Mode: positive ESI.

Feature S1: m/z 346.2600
Very strong (>70%): 141.1272 [C9H17O+]
Strong (30-70%): 151.1115 [C10H15O+], 81.0704 [C6H9+]
Medium (10-30%): 184.1693 [C11H22NO+], 123.1168 [C9H15+], 142.1306, 211.1324
Weak (<10%): 93.0702 [C7H9+], 95.0858 [C7H11+], 109.1014 [C8H13+], 107.0857 [C8H11+], 133.1010 [C10H13+], 79.0547 [C6H7+], 86.0968
Identity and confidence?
The ion is C18H36NO5+. tR 4.1 min.

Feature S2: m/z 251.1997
Very strong (>70%): 81.0704 [C6H9+], 95.0859 [C7H11+]
Strong (30-70%): 251.2001 [precursor], 121.1012 [C9H13+], 109.1014 [C8H13+], 93.0703 [C7H9+], 107.0858 [C8H11+], 135.1167 [C10H15+], 149.0959 [C10H13O+], 123.1169 [C9H15+]
Medium (10-30%): 105.0701 [C8H9+], 79.0547 [C6H7+], 215.1791 [C16H23+], 163.1115 [C11H15O+]
Identity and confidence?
The ion is C16H27O2+. tR 4.1 min.

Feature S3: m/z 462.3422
Very strong (>70%): 444.3314 [C24H46NO6+]
Strong (30-70%): 462.3430 [precursor], 162.0759 [C6H12NO4+], 445.3350
Medium (10-30%): 144.0654 [C6H10NO3+], 97.0287 [C5H5O2+], 426.3210 [C24H44NO5+]
Weak (<10%): 115.0391 [C5H7O3+], 127.0389 [C6H7O3+], 153.0405 [C4H9O6+], 137.0456 [C4H9O5+], 207.1376 [C13H19O2+], 147.1166 [C11H15+], 446.3379
Best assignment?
Likely formula C24H47NO7 ([M+H]+, ion C24H48NO7+). tR 4.1 min.

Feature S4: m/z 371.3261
Very strong (>70%): 90.0554 [C3H8NO2+], 371.3264 [precursor]
Medium (10-30%): 354.2998 [C21H40NO3+], 336.2891 [C21H38NO2+], 216.1227
Weak (<10%): 294.2786 [C19H36NO+], 95.0859 [C7H11+], 355.3032, 337.2924, 121.1013 [C9H13+], 81.0704 [C6H9+], 135.1168 [C10H15+], 265.2523, 91.0588
Which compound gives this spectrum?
The ion is C21H43N2O3+. Class: Carboxylic acids and derivatives. tR 4.1 min.

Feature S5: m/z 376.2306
Very strong (>70%): 121.1012 [C9H13+], 161.1323 [C12H17+]
Strong (30-70%): 239.1637 [C14H23O3+], 93.0703 [C7H9+], 179.1428 [C12H19O+], 105.0701 [C8H9+], 109.1014 [C8H13+], 119.0856 [C9H11+], 81.0704 [C6H9+]
Medium (10-30%): 95.0859 [C7H11+], 133.1011 [C10H13+], 79.0547 [C6H7+], 135.1167 [C10H15+], 299.1850 [C16H27O5+]
Best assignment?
Likely formula C18H30O7 ([M+NH4]+, ion C18H34NO7+). tR 4.2 min.

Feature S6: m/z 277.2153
Very strong (>70%): 277.2155 [precursor]
Strong (30-70%): 95.0858 [C7H11+], 81.0704 [C6H9+], 93.0702 [C7H9+], 135.1167 [C10H15+], 107.0857 [C8H11+], 121.1012 [C9H13+], 109.1013 [C8H13+], 79.0547 [C6H7+]
Medium (10-30%): 149.1323 [C11H17+], 133.1010 [C10H13+], 147.1166 [C11H15+], 119.0856 [C9H11+], 123.1168 [C9H15+]
Annotation?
The ion is C18H29O2+. tR 4.2 min.

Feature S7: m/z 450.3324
Very strong (>70%): 450.3322 [precursor]
Strong (30-70%): 114.0663 [C4H8N3O+], 154.0972 [C7H12N3O+]
Medium (10-30%): 95.0607 [C5H7N2+], 293.2107 [C18H29O3+], 137.0456, 391.2948 [C23H39N2O3+]
Weak (<10%): 136.0867 [C7H10N3+], 112.0871 [C5H10N3+], 95.0858 [C7H11+], 81.0704 [C6H9+], 408.3220 [C23H42N3O3+], 152.0565, 392.2978
Identity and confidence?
Best ion formula, uncertain: C25H44N3O4+. tR 4.2 min.

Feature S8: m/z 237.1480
Very strong (>70%): 177.1272 [C12H17O+]
Strong (30-70%): 237.1481 [precursor], 135.1167 [C10H15+]
Medium (10-30%): 93.0703 [C7H9+], 159.1166 [C12H15+], 107.0858 [C8H11+], 119.0857 [C9H11+], 131.0855 [C10H11+], 121.0649 [C8H9O+], 105.0702 [C8H9+], 178.1306, 133.1011 [C10H13+], 117.0700 [C9H9+], 79.0548 [C6H7+]
Identity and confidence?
The ion is C14H21O3+. May be an in-source fragment. tR 4.3 min.

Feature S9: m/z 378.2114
Very strong (>70%): 121.1012 [C9H13+]
Strong (30-70%): 93.0703 [C7H9+], 79.0548 [C6H7+]
Medium (10-30%): 319.1510, 122.1045, 301.1640 [C15H25O6+]
Weak (<10%): 237.1481 [C14H21O3+], 177.1272 [C12H17O+], 241.1430 [C13H21O4+], 94.0736, 181.1220, 80.0581, 139.1116, 259.1301
What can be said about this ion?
Likely formula C17H28O8 ([M+NH4]+, ion C17H32NO8+). Class: Carboxylic acids and derivatives. tR 4.3 min.
Structure candidates for C17H28O8 [M+NH4]+, most likely first: 4,6,8-triacetyloxynonan-2-yl acetate, CC(=O)OC(C)CC(CC(CC(C)OC(C)=O)OC(C)=O)OC(C)=O (0.21); [5-acetyloxy-3,3-bis(2-acetyloxyethyl)pentyl] acetate, CC(=O)OCCC(CCOC(C)=O)(CCOC(C)=O)CCOC(C)=O (0.14); [(2R,3R,4R,5S)-3,4,5-triacetyloxynonan-2-yl] acetate, CCCCC(OC(C)=O)C(OC(C)=O)C(OC(C)=O)C(C)OC(C)=O (0.06); other (0.59)

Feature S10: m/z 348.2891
Very strong (>70%): 348.2891 [precursor]
Medium (10-30%): 292.2265 [C18H30NO2+], 274.2160 [C18H28NO+]
Weak (<10%): 293.2297, 275.2196, 95.0859 [C7H11+], 332.2943, 81.0703, 151.1116, 93.0702, 106.0651, 86.0968, 126.0219, 109.1014
What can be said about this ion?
The ion is C22H38NO2+. tR 4.3 min.

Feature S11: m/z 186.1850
Very strong (>70%): 186.1849 [precursor]
Strong (30-70%): 116.1071 [C6H14NO+]
Weak (<10%): 117.1104, 88.1125 [C5H14N+], 88.0760, 130.1224
What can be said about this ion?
Likely formula C11H23NO ([M+H]+, ion C11H24NO+). tR 4.3 min.

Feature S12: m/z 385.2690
Very strong (>70%): 89.0350 [C2H5N2O2+]
Strong (30-70%): 385.2688 [precursor]
Medium (10-30%): 323.2687 [C19H35N2O2+], 183.1377 [C11H19O2+], 367.2586 [C20H35N2O4+], 126.0219
Weak (<10%): 81.0704 [C6H9+], 95.0859 [C7H11+], 279.2308 [C18H31O2+], 324.2718, 251.2365 [C17H31O+], 297.2415 [C18H33O3+], 141.1272 [C9H17O+], 121.1012 [C9H13+]
Identity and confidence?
Ion C20H37N2O5+; neutral C20H36N2O5, RDBE 4; structure open. tR 4.3 min.

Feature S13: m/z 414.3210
Very strong (>70%): 258.1696 [C13H24NO4+]
Medium (10-30%): 414.3220 [precursor], 259.1732, 272.1852 [C14H26NO4+], 123.0805 [C8H11O+], 212.1642 [C12H22NO2+]
Weak (<10%): 85.0278 [C4H5O2+], 222.1486 [C13H20NO2+], 118.0864 [C5H12NO2+], 226.1799 [C13H24NO2+], 100.0749 [C5H10NO+], 95.0848 [C7H11+], 86.0958 [C5H12N+], 158.1174 [C8H16NO2+]
What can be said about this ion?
Formula only (level 4): C23H43NO5, [M+H]+. tR 4.3 min.

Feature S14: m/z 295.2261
Very strong (>70%): 277.2156 [C18H29O2+]
Strong (30-70%): 81.0704 [C6H9+], 151.1115 [C10H15O+], 99.0807 [C6H11O+], 95.0859 [C7H11+], 163.1115 [C11H15O+], 93.0702 [C7H9+], 109.1013 [C8H13+], 121.1012 [C9H13+], 107.0857 [C8H11+], 135.1167 [C10H15+], 83.0860 [C6H11+]
Medium (10-30%): 250.1911, 161.1322 [C12H17+]
Best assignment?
The ion is C18H31O3+. tR 4.4 min.

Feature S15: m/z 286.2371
Very strong (>70%): 198.1486 [C11H20NO2+], 268.2267 [C16H30NO2+]
Strong (30-70%): 88.1125 [C5H14N+]
Medium (10-30%): 152.1432 [C10H18N+], 269.2300, 199.1520, 180.1379, 212.1641 [C12H22NO2+]
Weak (<10%): 86.0969 [C5H12N+], 286.2368 [precursor], 245.0781, 135.1168 [C10H15+], 242.2474 [C15H32NO+], 240.2318 [C15H30NO+]
Identity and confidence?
The ion is C16H32NO3+. tR 4.4 min.

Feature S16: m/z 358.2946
Very strong (>70%): 76.0399 [C2H6NO2+]
Strong (30-70%): 358.2948 [precursor]
Weak (<10%): 95.0859 [C7H11+], 81.0704 [C6H9+], 83.0860 [C6H11+], 135.1167 [C10H15+], 121.1013 [C9H13+], 97.1015 [C7H13+], 107.0858, 93.0703, 85.1016, 109.1014, 125.0961, 149.1324
Identity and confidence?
The ion is C20H40NO4+. Class: Carboxylic acids and derivatives. tR 4.4 min.

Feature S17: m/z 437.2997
Very strong (>70%): 437.2999 [precursor]
Strong (30-70%): 141.0656 [C6H9N2O2+], 123.0553 [C6H7N2O+]
Weak (<10%): 419.2893 [C24H39N2O4+], 141.1272 [C9H17O+], 81.0704 [C6H9+], 142.0697, 81.0452 [C4H5N2+], 124.0589, 95.0607 [C5H7N2+], 250.1549, 379.1721, 420.2922, 121.1012
Which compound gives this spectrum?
Likely formula C24H40N2O5 ([M+H]+, ion C24H41N2O5+). tR 4.4 min.

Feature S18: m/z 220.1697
Very strong (>70%): 105.0702 [C8H9+], 122.0965 [C8H12N+]
Strong (30-70%): 220.1692 [precursor]
Medium (10-30%): 106.0734
Weak (<10%): 123.1000, 99.0808 [C6H11O+], 81.0704 [C6H9+], 93.0703 [C7H9+], 86.0969 [C5H12N+], 119.0856 [C9H11+], 84.0812 [C5H10N+], 161.1321 [C12H17+], 79.0547, 95.0859
Identity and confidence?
Likely formula C14H21NO ([M+H]+, ion C14H22NO+). Class: Fatty Acyls. tR 4.4 min.
Structure candidates for C14H21NO [M+H]+, most likely first: Phenylethylamide 219.2, CCCCCC(=O)NCCc1ccccc1 (0.13); other (0.87)

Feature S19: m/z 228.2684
Very strong (>70%): 228.2682 [precursor]
Medium (10-30%): 116.1435 [C7H18N+]
Weak (<10%): 109.1013, 95.0858, 81.0704, 117.1468, 123.0805, 173.1173, 169.1218, 86.0968, 144.1743
Annotation?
The ion is C15H34N+. Class: Organonitrogen compounds. tR 4.4 min.

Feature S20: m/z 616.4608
Very strong (>70%): 117.0911 [C6H13O2+]
Strong (30-70%): 175.1326 [C9H19O3+]
Medium (10-30%): 233.1743 [C12H25O4+]
Weak (<10%): 115.0755 [C6H11O2+], 89.0601 [C4H9O2+], 118.0944, 447.3461, 133.0859 [C6H13O3+], 99.0808 [C6H11O+], 176.1361, 101.0963, 79.0547, 81.0340, 87.0445
What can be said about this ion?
[M+NH4]+ of C30H62O11: PPG (10), CC(O)COC(C)COC(C)COC(C)COC(C)COC(C)COC(C)COC(C)COC(C)COC(C)CO, or an isomer much like it. Class: Organooxygen compounds. tR 4.4 min.
Structure candidates for C30H62O11 [M+NH4]+, most likely first: PPG (10), CC(O)COC(C)COC(C)COC(C)COC(C)COC(C)COC(C)COC(C)COC(C)COC(C)CO (0.46); CC(O)COC(C)COC(C)COC(C)COC(C)COCC(C)OCC(C)OCC(C)OCC(C)OCC(C)O (0.10); other (0.44)

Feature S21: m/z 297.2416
Very strong (>70%): 95.0859 [C7H11+], 81.0704 [C6H9+], 279.2312 [C18H31O2+]
Strong (30-70%): 109.1013 [C8H13+]
Medium (10-30%): 135.1166 [C10H15+], 123.1168 [C9H15+], 107.0857 [C8H11+], 121.1012 [C9H13+], 133.0647 [C9H9O+], 93.0702 [C7H9+], 147.1166 [C11H15+], 261.2208 [C18H29O+], 113.0962 [C7H13O+], 280.2345
Identity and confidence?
The ion is C18H33O3+. tR 4.5 min.

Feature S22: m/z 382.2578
Very strong (>70%): 148.0602 [C5H10NO4+], 130.0498 [C5H8NO3+]
Strong (30-70%): 84.0449 [C4H6NO+], 102.0552 [C4H8NO2+]
Medium (10-30%): 95.0859 [C7H11+], 81.0704 [C6H9+]
Weak (<10%): 217.1948 [C16H25+], 109.1013 [C8H13+], 235.2052 [C16H27O+], 121.1012 [C9H13+], 149.0639, 133.1011 [C10H13+], 135.1167 [C10H15+], 131.0534
Annotation?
Likely formula C21H35NO5 ([M+H]+, ion C21H36NO5+). Class: Carboxylic acids and derivatives. tR 4.5 min.

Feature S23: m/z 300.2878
Very strong (>70%): 300.2887 [precursor]
Medium (10-30%): 121.1013 [C9H13+], 81.0704 [C6H9+], 95.0859 [C7H11+], 93.0703 [C7H9+], 83.0860 [C6H11+], 139.1116 [C9H15O+], 97.1015 [C7H13+], 135.1167 [C10H15+], 109.1014 [C8H13+], 107.0858 [C8H11+], 270.2423, 105.0702, 247.2416 [C18H31+]
Annotation?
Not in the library, but it fragments like FA 18:1 offset by +17.0265 = +H3N. Ion formula C18H38NO2+. Treat the relationship as a lead only. tR 4.5 min.

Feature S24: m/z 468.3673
Very strong (>70%): 468.3677 [precursor]
Strong (30-70%): 158.1173 [C8H16NO2+]
Medium (10-30%): 312.2162 [C17H30NO4+], 140.1068 [C8H14NO+], 172.1329 [C9H18NO2+], 154.1223 [C9H16NO+]
Weak (<10%): 95.0858 [C7H11+], 313.2195, 326.2321 [C18H32NO4+], 142.1589 [C9H20N+], 97.1015 [C7H13+], 147.1165 [C11H15+], 296.2576 [C18H34NO2+], 159.1207
Annotation?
Best formula C27H49NO5 as [M+H]+; not identified further. tR 4.5 min.

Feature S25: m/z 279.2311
Very strong (>70%): 95.0859 [C7H11+], 81.0704 [C6H9+]
Strong (30-70%): 279.2314 [precursor], 109.1014 [C8H13+]
Medium (10-30%): 113.0962 [C7H13O+], 85.1016 [C6H13+], 135.1167 [C10H15+], 93.0703 [C7H9+], 123.1168 [C9H15+], 107.0857 [C8H11+], 121.1013 [C9H13+], 133.1011 [C10H13+], 137.1323 [C10H17+], 261.2208 [C18H29O+]
Best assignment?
The ion is C18H31O2+. Class: Fatty Acyls. tR 4.5 min.

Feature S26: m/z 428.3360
Very strong (>70%): 272.1852 [C14H26NO4+]
Strong (30-70%): 226.1798 [C13H24NO2+], 286.2007 [C15H28NO4+]
Medium (10-30%): 240.1954 [C14H26NO2+], 86.0969 [C5H12N+], 273.1884
Weak (<10%): 287.2041, 227.1832, 132.1018 [C6H14NO2+], 208.1693 [C13H22NO+], 95.0859 [C7H11+], 428.3331 [precursor], 84.0813 [C5H10N+], 382.3311 [C23H44NO3+]
Annotation?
Likely formula C24H45NO5 ([M+H]+, ion C24H46NO5+). tR 4.5 min.

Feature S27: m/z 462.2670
Very strong (>70%): 147.1167 [C11H15+]
Medium (10-30%): 187.1479 [C14H19+], 105.0702 [C8H9+], 205.1585 [C14H21O+], 119.0856 [C9H11+], 145.1011 [C11H13+], 91.0546 [C7H7+], 265.1794 [C16H25O3+]
Weak (<10%): 131.0855 [C10H11+], 325.2004 [C18H29O5+], 148.1199, 81.0704 [C6H9+], 93.0703 [C7H9+], 188.1515
What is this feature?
Likely formula C22H36O9 ([M+NH4]+, ion C22H40NO9+). Class: Carboxylic acids and derivatives. tR 4.6 min.

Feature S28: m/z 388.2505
Very strong (>70%): 126.0220 [C2H8NO3S+]
Medium (10-30%): 95.0859 [C7H11+], 81.0704 [C6H9+], 133.1011 [C10H13+], 147.1167 [C11H15+], 105.0702 [C8H9+]
Weak (<10%): 109.1014 [C8H13+], 151.1116, 119.0857 [C9H11+], 91.0546 [C7H7+], 175.1480 [C13H19+], 263.2365 [C18H31O+], 93.0703 [C7H9+], 107.0858 [C8H11+]
Identity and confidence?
[M+H]+ of FA 18:2 amide of taurine, C20H37NO4S; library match, given at the level the spectrum supports. (N-acyl amide). tR 4.6 min.

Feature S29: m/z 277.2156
Very strong (>70%): 277.2159 [precursor], 81.0704 [C6H9+], 95.0859 [C7H11+], 93.0703 [C7H9+]
Strong (30-70%): 107.0857 [C8H11+], 121.1012 [C9H13+], 135.1167 [C10H15+], 109.1014 [C8H13+], 79.0548 [C6H7+], 149.1323 [C11H17+]
Medium (10-30%): 133.1011 [C10H13+], 119.0856 [C9H11+], 105.0701 [C8H9+], 147.1166 [C11H15+]
Annotation?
The ion is C18H29O2+. tR 4.6 min.

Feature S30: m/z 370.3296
Very strong (>70%): 184.2058 [C12H26N+]
Medium (10-30%): 370.3312 [precursor], 185.2092
Weak (<10%): 242.2110 [C14H28NO2+], 351.3363, 128.1434 [C8H18N+], 334.3098 [C22H40NO+], 352.3397, 335.3130, 95.0859, 81.0704
Annotation?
The ion is C22H44NO3+. tR 4.6 min.

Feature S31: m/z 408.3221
Very strong (>70%): 408.3215 [precursor]
Strong (30-70%): 114.0663 [C4H8N3O+], 112.0871 [C5H10N3+], 95.0607 [C5H7N2+]
Weak (<10%): 391.2963 [C23H39N2O3+], 212.1642 [C12H22NO2+], 346.2732 [C22H36NO2+], 100.0760 [C5H10NO+], 392.2954, 81.0704 [C6H9+], 95.0858 [C7H11+], 83.0609 [C4H7N2+], 141.1271 [C9H17O+], 284.1853
What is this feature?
Likely formula C23H41N3O3 ([M+H]+, ion C23H42N3O3+). tR 4.6 min.
Structure candidates for C23H41N3O3 [M+H]+, most likely first: CCCCCCCCCCCCCCCCC(=O)NC(Cc1ncc[nH]1)C(=O)O (0.17); 2-(heptadecanoylamino)-3-(1H-imidazol-5-yl)propanoic acid, CCCCCCCCCCCCCCCCC(=O)NC(Cc1cnc[nH]1)C(=O)O (in silico) (0.06); other (0.77)

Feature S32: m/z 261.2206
Very strong (>70%): 261.2206 [precursor]
Strong (30-70%): 243.2103 [C18H27+]
Medium (10-30%): 149.0959 [C10H13O+], 121.1012 [C9H13+], 81.0704 [C6H9+], 161.1323 [C12H17+], 95.0858 [C7H11+], 135.1167 [C10H15+], 133.1011 [C10H13+], 147.1167 [C11H15+], 107.0857 [C8H11+], 93.0702 [C7H9+], 109.1013 [C8H13+], 145.1010 [C11H13+]
Identity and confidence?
Formula only (level 4): ion C18H29O+; adduct uncertain. tR 4.6 min.

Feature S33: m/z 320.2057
Very strong (>70%): 123.1169 [C9H15+], 81.0704 [C6H9+]
Medium (10-30%): 183.1377 [C11H19O2+], 124.1202, 243.1586 [C13H23O4+]
Weak (<10%): 82.0737, 95.0859 [C7H11+], 141.1272 [C9H17O+], 184.1411, 112.0871, 79.0547, 151.1115, 93.0703, 95.0606
What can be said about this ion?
Likely formula C15H26O6 ([M+NH4]+, ion C15H30NO6+). tR 4.6 min.
Structure candidates for C15H26O6 [M+NH4]+, most likely first: 2,2-bis(acetyloxymethyl)heptyl acetate, CCCCCC(COC(C)=O)(COC(C)=O)COC(C)=O (0.32); (6,7-diacetyloxy-5-ethylheptyl) acetate, CCC(CCCCOC(C)=O)C(COC(C)=O)OC(C)=O (0.04); CCCCCCC(OC(C)=O)C(COC(C)=O)OC(C)=O (in silico) (0.04); other (0.60)

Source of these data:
Organism: Homo sapiens
Acquired on: Q Exactive
Preparation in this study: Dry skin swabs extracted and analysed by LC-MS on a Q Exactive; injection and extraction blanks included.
Material: skin swab, left hip (dry swab)
Time: 16 days since placement
Clinical group: post rupture
Data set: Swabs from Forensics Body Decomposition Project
